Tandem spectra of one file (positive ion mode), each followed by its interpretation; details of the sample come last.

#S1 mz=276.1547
60-100%: m/z 72.0807 [C4H10N+] / 86.0962 [C5H12N+]
25-60%: m/z 60.0445 [C2H6NO+] / 84.0807 [C5H10N+] / 143.1176 [C7H15N2O+] / 173.1282 [C8H17N2O2+]
5-25%: m/z 70.0651 [C4H8N+] / 84.0443 [C4H6NO+] / 110.0711 [C5H8N3+] / 132.1017 [C6H14NO2+]
Annotation?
Ion C11H22N3O5+, likely [M+H]+ of C11H21N3O5; structure open. Likely class: Carboxylic acids and derivatives. Elutes at 0.5 min.

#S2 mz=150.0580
60-100%: m/z 56.0497 [C3H6N+] / 104.0525 [C4H10NS+]
25-60%: m/z 61.0108 [C2H5S+] / 133.0316 [C5H9O2S+]
5-25%: m/z 74.0236 [C2H4NO2+] / 74.0599 [C3H8NO+] / 87.0262 [C4H7S+] / 102.0548 [C4H8NO2+] / 150.0575 [C5H12NO2S+ (precursor)]
0-5%: m/z 84.0443 [C4H6NO+]
Annotation?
[M+H]+, C5H11NO2S, CSCCC(N)C(=O)O, Methionine [level 2]. Elutes at 0.5 min.

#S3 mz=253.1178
60-100%: m/z 120.0806 [C8H10N+]
25-60%: m/z 72.0807 [C4H10N+] / 123.0438 [C7H7O2+] / 136.0755 [C8H10NO+] / 236.1276
5-25%: m/z 60.0445 [C2H6NO+] / 165.0543 [C9H9O3+] / 166.0859 [C9H12NO2+] / 182.0809 [C9H12NO3+] / 253.1178 [C12H17N2O4+ (precursor)]
Which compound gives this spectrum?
Ion C12H17N2O4+, likely [M+H]+ of C12H16N2O4; structure open. Elutes at 0.5 min.
Candidates for C12H16N2O4 [M+H]+, with the chance of each: CC(N)C(=O)NC(Cc1ccc(O)cc1)C(=O)O (16%) | other (84%)

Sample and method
Organism or sample type: Mus musculus
Mass spectrometer: Q Exactive
This injection: health: uninfected; method: C8 reverse phase, positive ESI, Q Exactive Plus, ddMS2; time: 12 days; stomach position: right; material: stomach tissue
Project: Mice GIMap Stomach Positive
